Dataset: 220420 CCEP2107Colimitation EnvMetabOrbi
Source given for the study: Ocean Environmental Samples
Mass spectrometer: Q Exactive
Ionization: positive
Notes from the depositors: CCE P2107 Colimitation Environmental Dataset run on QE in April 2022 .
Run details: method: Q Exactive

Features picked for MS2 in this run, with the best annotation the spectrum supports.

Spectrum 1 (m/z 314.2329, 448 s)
strong (>30%): 235.1696 [C15H23O2+] 252.1962 [C15H26NO2+]
medium (5-30%): 81.0338 [C5H5O+] 234.1465 81.0702 [C6H9+] 133.1015 93.0700 [C7H9+]
weak (<5%): 199.1483 [C15H19+] 121.1012 [C9H13+] 95.0856 [C7H11+] 119.0856 [C9H11+] 131.0856 [C10H11+] 107.0858 [C8H11+] 189.1642 121.0649 135.0808 297.2068 87.0443 207.1746 91.0544
The ion is C17H32NO4+. (p = 0.99)

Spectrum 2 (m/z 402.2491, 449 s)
strong (>30%): 289.1801 [C18H25O3+] 307.1908 [C18H27O4+] 271.1695 [C18H23O2+] 149.0599 [C9H9O2+]
medium (5-30%): 115.0755 [C6H11O2+] 89.0599 [C4H9O2+] 133.0862 325.2009 [C18H29O5+] 217.1227 [C14H17O2+] 87.0443 [C4H7O2+] 385.1873 159.1169 [C12H15+] 253.1588 [C18H21O+] 85.0649 [C5H9O+] 111.0441 [C6H7O2+] 125.0599 [C7H9O2+] 199.1122 [C14H15O+] 119.0858 [C9H11+] 189.0913 [C12H13O2+] 105.0337 [C7H5O+] 215.1424 [C15H19O+] 163.0758 [C10H11O2+]
Ion C20H36NO7+, likely [M+NH4]+ of C20H32O7; structure open. (p = 1.00)

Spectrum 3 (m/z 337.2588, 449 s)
strong (>30%): 87.0806 [C5H11O+] 145.1226 [C8H17O2+]
medium (5-30%): 117.0913 [C6H13O2+] 203.1644 [C11H23O3+] 80.9482 292.0909 85.0649 [C5H9O+] 143.1068 [C8H15O2+] 103.0755 [C5H11O2+] 293.0739 115.0755 [C6H11O2+] 129.1276 [C8H17O+] 148.9600 127.1120 [C8H15O+] 261.2070 [C14H29O4+] 337.2588 [C17H37O6+ (precursor)] 189.0916
weak (<5%): 133.1017 99.0807 [C6H11O+] 75.0443 [C3H7O2+] 97.0650 [C6H9O+] 95.0856
Ion C17H37O6+, likely [M+H]+ of C17H36O6; structure open. Likely class: Organooxygen compounds. (p = 0.94).
Ranked candidates for C17H36O6 [M+H]+: CCOCC(C)OCC(C)OCC(C)OCC(C)OCC(C)O, p=34%; CCOC(C)COC(C)COC(C)COC(C)COC(C)CO, p=8%; none of these, p=58%

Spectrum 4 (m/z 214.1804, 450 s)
strong (>30%): 214.1803 [C12H24NO2+ (precursor)] 81.0701 [C6H9+] 147.1169 [C11H15+]
medium (5-30%): 182.1541 [C11H20NO+] 105.0700 [C8H9+] 119.0857 [C9H11+] 95.0856 [C7H11+] 197.1537 [C12H21O2+] 91.0543 [C7H7+] 165.1275 [C11H17O+] 121.1013 [C9H13+] 123.1169 [C9H15+] 164.1435 [C11H18N+] 79.0545 [C6H7+] 93.0700 [C7H9+] 107.0856 [C8H11+]
weak (<5%): 97.0649 [C6H9O+] 99.0806 [C6H11O+] 83.0857 [C6H11+] 135.1169 [C10H15+] 100.0758 [C5H10NO+] 137.1327 [C10H17+]
The ion is C12H24NO2+. (p = 1.00)

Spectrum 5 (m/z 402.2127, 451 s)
strong (>30%): 149.0600 [C9H9O2+] 89.0598 [C4H9O2+] 289.1799 [C18H25O3+] 133.0860 307.1906 [C18H27O4+] 385.1860 [C19H29O8+]
medium (5-30%): 87.0442 [C4H7O2+] 325.2013 [C18H29O5+] 227.1279 [C12H19O4+] 271.1694 [C18H23O2+] 85.0650 [C5H9O+] 105.0335 [C7H5O+] 99.0443 [C5H7O2+] 121.0649 [C8H9O+] 95.0857 [C7H11+] 209.1173 [C12H17O3+] 175.0967 [C8H15O4+] 107.0859 [C8H11+] 153.0909 [C9H13O2+] 163.1116 [C11H15O+] 261.1843 [C17H25O2+] 177.1116 [C8H17O4+]
Ion formula probably C19H32NO8+. (p = 0.85)

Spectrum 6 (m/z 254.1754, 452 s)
strong (>30%): 181.0861 [C10H13O3+] 198.1126 [C10H16NO3+] 254.1744 [C14H24NO3+ (precursor)]
medium (5-30%): 237.1488 [C14H21O3+] 167.1433 [C11H19O+] 125.0236 [C6H5O3+] 153.0911 [C9H13O2+] 209.1539 [C13H21O2+]
weak (<5%): 125.0965 236.1730
The ion is C14H24NO3+. (p = 0.99)

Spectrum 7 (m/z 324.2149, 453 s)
strong (>30%): 324.2150 [C16H31NNaO4+ (precursor)]
medium (5-30%): 101.0599 [C5H9O2+] 87.0443 [C4H7O2+] 157.1225 [C9H17O2+] 129.0909 [C7H13O2+]
weak (<5%): 289.1795 123.0432 [C7H7O2+] 307.1560 307.1224 91.8902 80.9481
The ion is C16H31NNaO4+. This ion alone may not settle the call. (p = 0.95)

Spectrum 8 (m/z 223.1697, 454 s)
strong (>30%): 99.0442 [C5H7O2+]
medium (5-30%): 163.1483 [C12H19+] 147.1170 [C11H15+] 95.0493 [C6H7O+] 205.1589 [C14H21O+] 107.0856 [C8H11+] 123.1169 [C9H15+] 145.1014 [C11H13+] 81.0701 [C6H9+] 109.1012 [C8H13+]
weak (<5%): 121.1012 [C9H13+] 187.1485 [C14H19+] 223.1688 [C14H23O2+ (precursor)] 109.0649 123.0807 149.0237 93.0699 105.0699 97.0649 95.0857 127.1119 135.1170
The ion is C14H23O2+. (p = 1.00)

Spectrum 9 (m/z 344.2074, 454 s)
strong (>30%): 165.0913 [C10H13O2+] 309.1701 [C17H25O5+] 225.1124 [C12H17O4+] 207.1018
medium (5-30%): 211.0967 [C11H15O4+] 179.1067 [C11H15O2+] 249.1489 [C15H21O3+] 99.0806 [C6H11O+] 291.1593 [C17H23O4+] 137.0963 [C9H13O+] 97.0648 [C6H9O+] 169.0498 [C8H9O4+] 193.0857 267.1602 [C15H23O4+] 231.1383 [C15H19O2+] 327.1781 291.1953 235.0973 209.1541 [C13H21O2+]
weak (<5%): 109.1010 [C8H13+] 263.1642 [C16H23O3+] 161.0967
Ion C17H30NO6+, likely [M+NH4]+ of C17H26O6; structure open. (p = 0.98)

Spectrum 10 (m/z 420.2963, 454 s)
strong (>30%): 226.1805 [C13H24NO2+] 270.2066 [C15H28NO3+]
medium (5-30%): 180.1749 [C12H22N+] 163.1484 [C12H19+] 208.1700 [C13H22NO+] 271.1906 [C15H27O4+] 252.1956 81.0702 [C6H9+] 89.0599 [C4H9O2+]
weak (<5%): 403.2694 [C21H39O7+] 420.2986 [C21H42NO7+ (precursor)] 315.2167 181.1586 83.0857 173.1331 107.0858 198.1854 95.0857 121.1013
Ion C21H42NO7+, likely [M+H]+ of C21H41NO7; structure open. Likely class: Fatty Acyls. (p = 0.97).
Ranked candidates for C21H41NO7 [M+H]+: NC(=O)CCCCCCCCCCCC(=O)OCCOCCOCCOCCO (in silico), p=10%; none of these, p=90%

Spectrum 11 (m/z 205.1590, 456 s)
strong (>30%): 147.1170 [C11H15+] 205.1591 [C14H21O+ (precursor)] 95.0493 [C6H7O+] 123.1169 [C9H15+] 87.0443 145.1015 [C11H13+] 81.0702 [C6H9+] 109.0650 [C7H9O+] 187.1482 [C14H19+] 105.0700 [C8H9+] 109.1014 [C8H13+] 119.0857 [C9H11+] 149.0961 [C10H13O+]
medium (5-30%): 161.1325 [C12H17+] 131.0857 [C10H11+] 163.1483 [C12H19+] 123.0808 [C8H11O+] 95.0858 [C7H11+] 121.1016 [C9H13+] 159.1171 [C12H15+] 107.0857 [C8H11+] 135.0805 [C9H11O+]
The ion is C14H21O+. (p = 1.00)

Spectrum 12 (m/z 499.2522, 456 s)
strong (>30%): 499.2522 [C23H40NaO10+ (precursor)]
medium (5-30%): 241.1049 [C10H18NaO5+] 281.1368 [C13H22NaO5+] 111.0443 [C6H7O2+] 89.0599 [C4H9O2+] 259.1543 [C13H23O5+] 169.0862 [C9H13O3+]
weak (<5%): 133.0862 129.0547 [C6H9O3+] 187.0971 [C9H15O4+] 213.1127 [C11H17O4+] 463.0047 101.0599 [C5H9O2+] 141.0911 [C8H13O2+] 95.0857 [C7H11+] 199.1322 [C11H19O3+] 83.0490 [C5H7O+] 99.0444 [C5H7O2+] 91.8922 427.1947 [C19H32NaO9+] 158.9633 87.0442 [C4H7O2+]
Ion C23H40NaO10+, likely [M+Na]+ of C23H40O10; structure open. This ion alone may not settle the call. (p = 0.92)

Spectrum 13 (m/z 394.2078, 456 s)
strong (>30%): 115.0392 [C5H7O3+] 201.0396 [C8H9O6+] 113.0599 [C6H9O2+]
medium (5-30%): 359.1711 [C17H27O8+] 185.0811 [C9H13O4+] 143.0341 [C6H7O4+] 155.0340 [C7H7O4+] 313.1654 [C16H25O6+] 169.0857 [C9H13O3+] 199.0968 [C10H15O4+] 97.0289 [C5H5O2+] 183.0295 [C8H7O5+] 341.1589 [C17H25O7+] 211.0965 [C11H15O4+] 257.1028 103.0754 [C5H11O2+] 285.0973 229.1069 [C11H17O5+] 131.0704 [C6H11O3+]
weak (<5%): 203.0917 [C9H15O5+] 99.0805 [C6H11O+] 111.0805
Ion C17H32NO9+, likely [M+NH4]+ of C17H28O9; structure open. (p = 0.98)

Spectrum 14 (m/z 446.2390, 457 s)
strong (>30%): 149.0600 [C9H9O2+] 89.0599 [C4H9O2+] 133.0860
medium (5-30%): 87.0442 [C4H7O2+] 105.0337 [C7H5O+] 429.2107 446.2397 [C21H36NO9+ (precursor)] 177.1124 [C8H17O4+] 131.0701 [C6H11O3+] 423.0549 85.0647 [C5H9O+]
weak (<5%): 149.0960 239.1475 154.1233 175.0968 191.1063
Ion formula probably C21H36NO9+. (p = 0.52)

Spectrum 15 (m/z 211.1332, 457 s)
strong (>30%): 83.0494 [C5H7O+] 155.0704 [C8H11O3+]
medium (5-30%): 109.0650 [C7H9O+] 137.0599 [C8H9O2+] 211.1328 [C12H19O3+ (precursor)] 193.1223 [C12H17O2+] 81.0702 [C6H9+] 165.1274 [C11H17O+] 133.1012 80.9481 151.1121 [C10H15O+] 127.0754 [C7H11O2+] 93.0702 [C7H9+]
weak (<5%): 99.0441 [C5H7O2+] 107.0858 [C8H11+] 95.0860 [C7H11+] 147.1171 149.0599 86.0966 109.1013 175.1484 85.0649
The ion is C12H19O3+. (p = 1.00)

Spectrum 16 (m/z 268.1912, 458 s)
strong (>30%): 177.1640 [C13H21+] 205.1587 [C14H21O+] 251.1640 [C15H23O3+] 268.1909 [C15H26NO3+ (precursor)] 121.1014 [C9H13+] 95.0858 [C7H11+] 187.1488 [C14H19+] 223.1687 [C14H23O2+] 93.0701 [C7H9+] 107.0856 [C8H11+] 163.1483 [C12H19+] 137.1328 [C10H17+] 81.0701 [C6H9+] 149.0960 [C10H13O+]
medium (5-30%): 131.0859 [C10H11+] 135.0807 [C9H11O+] 167.1067 [C10H15O2+] 97.1016 [C7H13+] 125.0596 [C7H9O2+] 233.1543 [C15H21O2+] 135.1167 [C10H15+] 83.0857 [C6H11+]
Ion C15H26NO3+, likely [M+NH4]+ of C15H22O3; structure open. (p = 0.92)

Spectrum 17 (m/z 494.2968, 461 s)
strong (>30%): 111.0442 [C6H7O2+] 387.2017 201.1122 [C10H17O4+] 129.0547 [C6H9O3+] 459.2592 [C23H39O9+] 101.0598 [C5H9O2+] 187.0966 [C9H15O4+] 147.0653 [C6H11O4+]
medium (5-30%): 183.1018 [C10H15O3+] 259.1542 [C13H23O5+] 169.0861 [C9H13O3+] 83.0494 [C5H7O+] 401.2170 [C20H33O8+] 241.1434 [C13H21O4+]
weak (<5%): 99.0442 [C5H7O2+] 329.1596
Ion C23H44NO10+, likely [M+NH4]+ of C23H40O10; structure open. (p = 0.96)

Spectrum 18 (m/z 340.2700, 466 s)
strong (>30%): 89.0599 [C4H9O2+] 133.0861 85.1014 [C6H13+] 323.2433 [C16H35O6+]
medium (5-30%): 239.1493 [C10H23O6+] 173.1541 [C10H21O2+] 177.1129 [C8H17O4+] 129.1272 [C8H17O+]
weak (<5%): 217.1799 151.0966
Ion C16H38NO6+, likely [M+NH4]+ of C16H34O6; structure open. Likely class: Organooxygen compounds. (p = 0.97).
Ranked candidates for C16H34O6 [M+NH4]+: 2-[2-[2-[2-(2-hexoxyethoxy)ethoxy]ethoxy]ethoxy]ethanol, CCCCCCOCCOCCOCCOCCOCCO, p=30%; CC(C)CCCOCCOCCOCCOCCOCCO, p=12%; CCC(C)CCOCCOCCOCCOCCOCCO, p=11%; none of these, p=47%

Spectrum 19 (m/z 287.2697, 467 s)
strong (>30%): 226.2169 [C14H28NO+]
medium (5-30%): 287.2724 [C16H35N2O2+ (precursor)] 269.1523 270.2434 [C16H32NO2+] 255.0847 107.0857 [C8H11+] 81.0701 [C6H9+] 88.0758 [C4H10NO+] 121.1008 [C9H13+] 82.9452 149.0953 [C10H13O+] 95.0856 [C7H11+]
weak (<5%): 89.0789 111.0441 [C6H7O2+] 93.0699 [C7H9+] 227.1070 270.1784 159.1164 85.0649
Ion C16H35N2O2+, likely [M+H]+ of C16H34N2O2; structure open. (p = 0.94).
Ranked candidates for C16H34N2O2 [M+H]+: N-[2-(2-hydroxyethylamino)ethyl]dodecanamide, CCCCCCCCCCCC(=O)NCCNCCO, p=46%; none of these, p=54%

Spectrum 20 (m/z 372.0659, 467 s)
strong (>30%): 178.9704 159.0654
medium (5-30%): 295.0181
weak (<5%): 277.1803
Not annotated.

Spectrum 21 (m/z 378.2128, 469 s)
strong (>30%): 215.1281 [C11H19O4+] 143.0704 [C7H11O3+] 111.0442 [C6H7O2+] 161.0810 [C7H13O4+] 129.0547 [C6H9O3+] 201.1123 [C10H17O4+]
medium (5-30%): 115.0755 [C6H11O2+] 183.1018 [C10H15O3+] 101.0599 [C5H9O2+] 147.0653 [C6H11O4+] 83.0494 [C5H7O+] 361.1866 [C17H29O8+] 97.0649 [C6H9O+]
weak (<5%): 233.1389
Ion C17H32NO8+, likely [M+NH4]+ of C17H28O8; structure open. Likely class: Carboxylic acids and derivatives. (p = 1.00).
Ranked candidates for C17H28O8 [M+NH4]+: COC(=O)CCCCC(=O)OCCCCOC(=O)CCCCC(=O)O (in silico), p=7%; O=C(O)CCCCCC(=O)OCCCCOC(=O)CCCCC(=O)O (in silico), p=4%; none of these, p=89%

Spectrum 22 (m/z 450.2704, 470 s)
strong (>30%): 227.1281 [C12H19O4+] 415.2331 [C21H35O8+] 245.1387 [C12H21O5+] 125.0962 [C8H13O+] 189.1123 [C9H17O4+]
medium (5-30%): 97.1013 [C7H13+] 397.2227 [C21H33O7+] 171.1019 [C9H15O3+] 83.0858 [C6H11+] 107.0857 [C8H11+]
weak (<5%): 135.0806 [C9H11O+] 153.0914 [C9H13O2+]
Ion formula probably C21H40NO9+.

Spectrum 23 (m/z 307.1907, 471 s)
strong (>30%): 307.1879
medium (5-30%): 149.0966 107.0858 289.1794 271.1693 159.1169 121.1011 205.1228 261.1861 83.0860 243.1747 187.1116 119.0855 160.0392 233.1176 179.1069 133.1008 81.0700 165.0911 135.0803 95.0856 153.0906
No confident match or formula.

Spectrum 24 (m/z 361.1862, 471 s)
strong (>30%): 111.0442 [C6H7O2+] 215.1281 [C11H19O4+] 143.0704 [C7H11O3+] 161.0810 [C7H13O4+] 129.0548 [C6H9O3+] 115.0755 [C6H11O2+] 201.1121 [C10H17O4+]
medium (5-30%): 183.1021 [C10H15O3+] 101.0599 [C5H9O2+] 147.0654 [C6H11O4+] 83.0493 [C5H7O+] 150.0994 149.0963 [C10H13O+] 97.0648 [C6H9O+] 89.0599 [C4H9O2+] 214.1804 344.2159 308.1930
weak (<5%): 121.1007 [C9H13+] 134.0896 133.0860 81.0701
Ion C17H29O8+, likely [M+H]+ of C17H28O8; structure open. (p = 0.97)

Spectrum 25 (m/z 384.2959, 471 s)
strong (>30%): 89.0599 [C4H9O2+] 133.0861 85.1014 [C6H13+]
medium (5-30%): 367.2692 [C18H39O7+] 173.1537 [C10H21O2+] 177.1126 [C8H17O4+] 283.1761 [C12H27O7+] 217.1797 129.1276 [C8H17O+]
weak (<5%): 117.0906 [C6H13O2+] 107.0854
Ion C18H42NO7+, likely [M+NH4]+ of C18H38O7; structure open. Likely class: Organooxygen compounds. (p = 0.95).
Ranked candidates for C18H38O7 [M+NH4]+: CCCCCCOCCOCCOCCOCCOCCOCCO, p=16%; CCC(C)CCOCCOCCOCCOCCOCCOCCO, p=10%; CC(C)CCCOCCOCCOCCOCCOCCOCCO (in silico), p=4%; none of these, p=70%
